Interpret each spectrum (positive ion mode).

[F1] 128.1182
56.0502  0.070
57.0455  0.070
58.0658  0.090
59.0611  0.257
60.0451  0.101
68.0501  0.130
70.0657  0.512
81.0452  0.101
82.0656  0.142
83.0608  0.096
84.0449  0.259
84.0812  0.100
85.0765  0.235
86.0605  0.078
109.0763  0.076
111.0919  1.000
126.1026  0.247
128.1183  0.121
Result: Composition C6H14N3+; not identified further. Eluted at 302 s.
Fragment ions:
128.1183: C6H14N3+ precursor
111.0919: C6H11N2+ (NH3 lost)
85.0765: C4H9N2+ (C2H5N lost)
84.0812: C5H10N+ (CH4N2 lost)
83.0608: C4H7N2+ (C2H7N lost)
82.0656: C5H8N+ (CH6N2 lost)
70.0657: C4H8N+ (C2H6N2 lost)
68.0501: C4H6N+ (C2H8N2 lost)
59.0611: C2H7N2+ (C4H7N lost)
58.0658: C3H8N+ (C3H6N2 lost)
57.0455: C2H5N2+ (C4H9N lost)
56.0502: C3H6N+ (C3H8N2 lost)

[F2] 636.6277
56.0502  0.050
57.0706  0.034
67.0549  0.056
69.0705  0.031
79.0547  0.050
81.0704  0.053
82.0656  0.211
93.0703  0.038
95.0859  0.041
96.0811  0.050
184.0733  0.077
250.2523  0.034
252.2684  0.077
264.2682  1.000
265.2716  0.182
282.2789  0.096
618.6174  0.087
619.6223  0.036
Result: Lipid: Cer 18:1;O2/23:0 (C41H81NO3, [M+H]+). Eluted at 303 s.
Fragment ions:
618.6174: C41H80NO2+ (H2O lost)
282.2789: C18H36NO+
264.2682: C18H34N+
252.2684: C17H34N+
96.0811: C6H10N+
95.0859: C7H11+
82.0656: C5H8N+
81.0704: C6H9+
79.0547: C6H7+
67.0549: C5H7+
56.0502: C3H6N+

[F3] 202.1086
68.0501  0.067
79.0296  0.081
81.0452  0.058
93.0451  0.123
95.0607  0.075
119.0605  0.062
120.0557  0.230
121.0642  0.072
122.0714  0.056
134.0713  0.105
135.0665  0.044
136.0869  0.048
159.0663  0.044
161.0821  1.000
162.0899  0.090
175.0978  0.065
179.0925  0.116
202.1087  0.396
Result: Composition C10H12N5+; not identified further. Eluted at 301 s.
Fragment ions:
202.1087: C10H12N5+ precursor
175.0978: C9H11N4+ (HCN lost)
161.0821: C8H9N4+ (C2H3N lost)
159.0663: C8H7N4+ (C2H5N lost)
136.0869: C7H10N3+ (C3H2N2 lost)
135.0665: C6H7N4+ (C4H5N lost)
134.0713: C7H8N3+ (C3H4N2 lost)
122.0714: C6H8N3+ (C4H4N2 lost)
120.0557: C6H6N3+ (C4H6N2 lost)
119.0605: C7H7N2+ (C3H5N3 lost)
95.0607: C5H7N2+ (C5H5N3 lost)
93.0451: C5H5N2+ (C5H7N3 lost)
81.0452: C4H5N2+ (C6H7N3 lost)
79.0296: C4H3N2+ (C6H9N3 lost)
68.0501: C4H6N+ (C6H6N4 lost)

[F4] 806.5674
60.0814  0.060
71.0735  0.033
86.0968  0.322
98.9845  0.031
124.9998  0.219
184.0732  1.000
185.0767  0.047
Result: Lipid: PC 38:6 (C46H80NO8P, [M+H]+). Eluted at 301 s.
Fragment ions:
184.0732: C5H15NO4P+
124.9998: C2H6O4P+
86.0968: C5H12N+
60.0814: C3H10N+

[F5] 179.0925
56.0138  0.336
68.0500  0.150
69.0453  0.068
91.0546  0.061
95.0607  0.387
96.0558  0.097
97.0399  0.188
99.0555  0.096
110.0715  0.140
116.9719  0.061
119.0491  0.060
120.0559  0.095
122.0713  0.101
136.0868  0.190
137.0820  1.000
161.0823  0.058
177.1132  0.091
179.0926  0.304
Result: Composition C8H11N4O+; not identified further. Eluted at 297 s.
Fragment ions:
179.0926: C8H11N4O+ precursor
161.0823: C8H9N4+ (H2O lost)
137.0820: C6H9N4+ (C2H2O lost)
136.0868: C7H10N3+ (HNCO lost)
122.0713: C6H8N3+ (C2H3NO lost)
120.0559: C6H6N3+ (C2H5NO lost)
110.0715: C5H8N3+ (C3H3NO lost)
99.0555: C4H7N2O+ (C4H4N2 lost)
97.0399: C4H5N2O+ (C4H6N2 lost)
96.0558: C4H6N3+ (C4H5NO lost)
95.0607: C5H7N2+ (C3H4N2O lost)
69.0453: C3H5N2+ (C5H6N2O lost)
68.0500: C4H6N+ (C4H5N3O lost)
56.0138: C2H2NO+ (C6H9N3 lost)

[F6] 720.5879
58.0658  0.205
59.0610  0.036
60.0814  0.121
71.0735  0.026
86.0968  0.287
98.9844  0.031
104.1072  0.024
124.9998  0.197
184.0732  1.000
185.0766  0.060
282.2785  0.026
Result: ether phosphatidylcholine; PC O-32:0; C40H82NO7P; [M+H]+. Eluted at 299 s.
Fragment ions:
184.0732: C5H15NO4P+
124.9998: C2H6O4P+
86.0968: C5H12N+
60.0814: C3H10N+
58.0658: C3H8N+

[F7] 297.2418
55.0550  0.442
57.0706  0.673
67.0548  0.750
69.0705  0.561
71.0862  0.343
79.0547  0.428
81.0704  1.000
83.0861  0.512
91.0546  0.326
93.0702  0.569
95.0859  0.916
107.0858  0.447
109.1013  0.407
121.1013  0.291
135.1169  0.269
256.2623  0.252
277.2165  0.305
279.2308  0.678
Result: Composition C18H33O3+; not identified further. Eluted at 304 s.
Fragment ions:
135.1169: C10H15+ (C8H18O3 lost)
121.1013: C9H13+ (C9H20O3 lost)
109.1013: C8H13+ (C10H20O3 lost)
107.0858: C8H11+ (C10H22O3 lost)
95.0859: C7H11+
93.0702: C7H9+
91.0546: C7H7+
83.0861: C6H11+
81.0704: C6H9+
79.0547: C6H7+
71.0862: C5H11+
69.0705: C5H9+
67.0548: C5H7+
57.0706: C4H9+
55.0550: C4H7+

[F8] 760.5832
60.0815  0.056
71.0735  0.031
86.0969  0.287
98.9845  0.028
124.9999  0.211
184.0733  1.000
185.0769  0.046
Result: Fragments are those of a phosphatidylcholine. Mass fits PC 34:1, C42H82NO8P, as [M+H]+. Eluted at 303 s.
Fragment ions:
184.0733: C5H15NO4P+
124.9999: C2H6O4P+
86.0969: C5H12N+
60.0815: C3H10N+

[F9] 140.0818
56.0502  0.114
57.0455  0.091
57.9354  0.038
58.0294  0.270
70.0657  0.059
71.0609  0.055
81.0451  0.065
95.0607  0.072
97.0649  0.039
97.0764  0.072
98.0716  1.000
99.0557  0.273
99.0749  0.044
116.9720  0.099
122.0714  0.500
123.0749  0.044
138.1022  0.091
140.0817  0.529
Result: C6H10N3O+; most likely C6H9N3O as [M+H]+. No structure assigned. Eluted at 295 s.
Fragment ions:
140.0817: C6H10N3O+ precursor
122.0714: C6H8N3+ (H2O lost)
99.0557: C4H7N2O+ (C2H3N lost)
98.0716: C4H8N3+ (C2H2O lost)
97.0764: C5H9N2+ (HNCO lost)
95.0607: C5H7N2+ (CH3NO lost)
81.0451: C4H5N2+ (C2H5NO lost)
71.0609: C3H7N2+ (C3H3NO lost)
70.0657: C4H8N+ (C2H2N2O lost)
58.0294: C2H4NO+ (C4H6N2 lost)
57.0455: C2H5N2+ (C4H5NO lost)
56.0502: C3H6N+ (C3H4N2O lost)

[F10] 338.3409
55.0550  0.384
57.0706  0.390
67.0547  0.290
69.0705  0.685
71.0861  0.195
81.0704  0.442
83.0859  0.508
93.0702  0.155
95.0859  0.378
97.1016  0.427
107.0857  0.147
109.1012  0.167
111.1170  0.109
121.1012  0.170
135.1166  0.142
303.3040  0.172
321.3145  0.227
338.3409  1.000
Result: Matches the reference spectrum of FA 22:1 amide: C22H43NO, ion [M+H]+. Compound class: fatty acid amide. Eluted at 300 s.
Fragment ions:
338.3409: C22H44NO+ precursor
135.1166: C10H15+
121.1012: C9H13+
111.1170: C8H15+
109.1012: C8H13+
107.0857: C8H11+
97.1016: C7H13+
95.0859: C7H11+
93.0702: C7H9+
83.0859: C6H11+
81.0704: C6H9+
71.0861: C5H11+
69.0705: C5H9+
67.0547: C5H7+
57.0706: C4H9+
55.0550: C4H7+

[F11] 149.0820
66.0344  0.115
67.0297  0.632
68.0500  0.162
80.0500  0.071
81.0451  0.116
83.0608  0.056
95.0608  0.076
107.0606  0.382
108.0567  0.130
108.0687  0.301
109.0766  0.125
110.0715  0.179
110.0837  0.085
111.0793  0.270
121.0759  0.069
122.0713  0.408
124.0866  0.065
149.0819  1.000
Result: Composition C7H9N4+; not identified further. Eluted at 300 s.
Fragment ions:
149.0819: C7H9N4+ precursor
122.0713: C6H8N3+ (HCN lost)
110.0715: C5H8N3+ (C2HN lost)
109.0766: C6H9N2+ (CN2 lost)
108.0687: C6H8N2+•
108.0567: C5H6N3+ (C2H3N lost)
107.0606: C6H7N2+ (CH2N2 lost)
95.0608: C5H7N2+ (C2H2N2 lost)
83.0608: C4H7N2+ (C3H2N2 lost)
81.0451: C4H5N2+ (C3H4N2 lost)
80.0500: C5H6N+ (C2H3N3 lost)
68.0500: C4H6N+ (C3H3N3 lost)
67.0297: C3H3N2+ (C4H6N2 lost)
66.0344: C4H4N+ (C3H5N3 lost)

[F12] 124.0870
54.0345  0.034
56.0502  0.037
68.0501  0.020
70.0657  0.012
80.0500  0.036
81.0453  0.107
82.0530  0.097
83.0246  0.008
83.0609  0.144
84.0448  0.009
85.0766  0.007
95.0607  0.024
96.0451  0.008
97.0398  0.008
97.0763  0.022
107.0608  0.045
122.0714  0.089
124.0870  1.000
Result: Composition C6H10N3+; not identified further. Eluted at 295 s.
Fragment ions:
124.0870: C6H10N3+ precursor
107.0608: C6H7N2+ (NH3 lost)
97.0763: C5H9N2+ (HCN lost)
95.0607: C5H7N2+ (CH3N lost)
85.0766: C4H9N2+ (C2HN lost)
83.0609: C4H7N2+ (C2H3N lost)
81.0453: C4H5N2+ (C2H5N lost)
80.0500: C5H6N+ (CH4N2 lost)
70.0657: C4H8N+ (C2H2N2 lost)
68.0501: C4H6N+ (C2H4N2 lost)
56.0502: C3H6N+ (C3H4N2 lost)
54.0345: C3H4N+ (C3H6N2 lost)

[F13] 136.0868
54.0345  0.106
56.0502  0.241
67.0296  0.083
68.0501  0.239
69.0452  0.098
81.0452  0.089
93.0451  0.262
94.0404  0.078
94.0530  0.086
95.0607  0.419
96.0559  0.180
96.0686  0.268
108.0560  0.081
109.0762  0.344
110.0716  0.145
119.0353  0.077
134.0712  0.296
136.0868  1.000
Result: Composition C7H10N3+; not identified further. Eluted at 298 s.
Fragment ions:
136.0868: C7H10N3+ precursor
110.0716: C5H8N3+ (C2H2 lost)
109.0762: C6H9N2+ (HCN lost)
108.0560: C5H6N3+ (C2H4 lost)
96.0559: C4H6N3+ (C3H4 lost)
95.0607: C5H7N2+ (C2H3N lost)
94.0530: C5H6N2+•
94.0404: C4H4N3+ (C3H6 lost)
93.0451: C5H5N2+ (C2H5N lost)
81.0452: C4H5N2+ (C3H5N lost)
69.0452: C3H5N2+ (C4H5N lost)
68.0501: C4H6N+ (C3H4N2 lost)
67.0296: C3H3N2+ (C4H7N lost)
56.0502: C3H6N+ (C4H4N2 lost)
54.0345: C3H4N+ (C4H6N2 lost)

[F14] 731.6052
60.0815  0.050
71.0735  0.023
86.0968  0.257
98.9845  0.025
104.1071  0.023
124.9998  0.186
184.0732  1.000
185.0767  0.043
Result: Lipid: SM 36:1;O2 (C41H83N2O6P, [M+H]+). Eluted at 296 s.
Fragment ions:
184.0732: C5H15NO4P+
124.9998: C2H6O4P+
86.0968: C5H12N+
60.0815: C3H10N+

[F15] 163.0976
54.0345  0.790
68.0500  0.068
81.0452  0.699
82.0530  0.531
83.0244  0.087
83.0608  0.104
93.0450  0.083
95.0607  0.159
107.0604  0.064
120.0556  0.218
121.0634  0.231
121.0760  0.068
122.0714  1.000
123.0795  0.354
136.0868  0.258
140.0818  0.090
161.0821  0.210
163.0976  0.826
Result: Composition C8H11N4+; not identified further. Eluted at 299 s.
Fragment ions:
163.0976: C8H11N4+ precursor
136.0868: C7H10N3+ (HCN lost)
123.0795: C6H9N3+•
122.0714: C6H8N3+ (C2H3N lost)
121.0760: C7H9N2+ (CH2N2 lost)
121.0634: C6H7N3+•
120.0556: C6H6N3+ (C2H5N lost)
107.0604: C6H7N2+ (C2H4N2 lost)
95.0607: C5H7N2+ (C3H4N2 lost)
93.0450: C5H5N2+ (C3H6N2 lost)
83.0608: C4H7N2+ (C4H4N2 lost)
81.0452: C4H5N2+ (C4H6N2 lost)
68.0500: C4H6N+ (C4H5N3 lost)
54.0345: C3H4N+ (C5H7N3 lost)

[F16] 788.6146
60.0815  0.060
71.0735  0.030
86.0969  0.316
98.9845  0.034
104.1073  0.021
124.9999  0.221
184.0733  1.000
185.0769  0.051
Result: Level 3: PC 36:1 | C44H86NO8P | [M+H]+. Eluted at 304 s.
Fragment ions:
184.0733: C5H15NO4P+
124.9999: C2H6O4P+
86.0969: C5H12N+
60.0815: C3H10N+

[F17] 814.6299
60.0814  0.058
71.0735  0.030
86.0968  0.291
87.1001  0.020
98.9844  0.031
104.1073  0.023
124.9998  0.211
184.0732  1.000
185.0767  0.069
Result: Fragments are those of a phosphatidylcholine. Mass fits PC 38:2, C46H88NO8P, as [M+H]+. Eluted at 296 s.
Fragment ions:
184.0732: C5H15NO4P+
124.9998: C2H6O4P+
86.0968: C5H12N+
60.0814: C3H10N+

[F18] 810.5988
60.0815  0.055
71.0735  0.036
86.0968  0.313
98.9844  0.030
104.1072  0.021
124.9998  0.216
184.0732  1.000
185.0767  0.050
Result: PC 38:4, C46H84NO8P, [M+H]+; phosphatidylcholine by its class-specific fragments. Eluted at 296 s.
Fragment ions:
184.0732: C5H15NO4P+
124.9998: C2H6O4P+
86.0968: C5H12N+
60.0815: C3H10N+

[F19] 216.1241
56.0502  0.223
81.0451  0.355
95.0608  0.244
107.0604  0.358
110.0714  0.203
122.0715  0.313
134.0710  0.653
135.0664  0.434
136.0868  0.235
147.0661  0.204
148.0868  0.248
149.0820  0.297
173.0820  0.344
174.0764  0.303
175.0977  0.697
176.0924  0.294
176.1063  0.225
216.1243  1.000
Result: Composition C11H14N5+; not identified further. This ion alone may not settle the call. Eluted at 300 s.
Fragment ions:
216.1243: C11H14N5+ precursor
176.1063: C9H12N4+•
175.0977: C9H11N4+ (C2H3N lost)
173.0820: C9H9N4+ (C2H5N lost)
149.0820: C7H9N4+ (C4H5N lost)
148.0868: C8H10N3+ (C3H4N2 lost)
147.0661: C7H7N4+ (C4H7N lost)
136.0868: C7H10N3+ (C4H4N2 lost)
135.0664: C6H7N4+ (C5H7N lost)
134.0710: C7H8N3+ (C4H6N2 lost)
122.0715: C6H8N3+ (C5H6N2 lost)
110.0714: C5H8N3+ (C6H6N2 lost)
107.0604: C6H7N2+ (C5H7N3 lost)
95.0608: C5H7N2+ (C6H7N3 lost)
81.0451: C4H5N2+ (C7H9N3 lost)
56.0502: C3H6N+ (C8H8N4 lost)

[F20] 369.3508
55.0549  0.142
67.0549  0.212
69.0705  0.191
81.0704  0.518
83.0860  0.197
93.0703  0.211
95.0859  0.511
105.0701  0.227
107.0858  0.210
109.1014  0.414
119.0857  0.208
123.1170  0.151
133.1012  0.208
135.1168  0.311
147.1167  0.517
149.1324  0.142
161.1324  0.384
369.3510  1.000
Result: Composition C27H45+; not identified further. Likely class: Steroids and steroid derivatives. Eluted at 302 s.
Fragment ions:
369.3510: C27H45+ precursor
161.1324: C12H17+
149.1324: C11H17+
147.1167: C11H15+
135.1168: C10H15+
133.1012: C10H13+
123.1170: C9H15+
119.0857: C9H11+
109.1014: C8H13+
107.0858: C8H11+
105.0701: C8H9+
95.0859: C7H11+
93.0703: C7H9+
83.0860: C6H11+
81.0704: C6H9+
69.0705: C5H9+
67.0549: C5H7+
55.0549: C4H7+

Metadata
Organism or sample type: Mus musculus
Acquired on: Q Exactive
Preparation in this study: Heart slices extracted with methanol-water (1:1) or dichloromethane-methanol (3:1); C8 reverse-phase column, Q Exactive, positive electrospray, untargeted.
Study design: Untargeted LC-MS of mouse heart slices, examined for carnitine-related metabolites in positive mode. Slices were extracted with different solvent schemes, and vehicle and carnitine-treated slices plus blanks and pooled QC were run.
Sample: method: C8 column, positive mode, Q Exactive; extract: dichloromethane-methanol (3:1); material: heart slices
Study: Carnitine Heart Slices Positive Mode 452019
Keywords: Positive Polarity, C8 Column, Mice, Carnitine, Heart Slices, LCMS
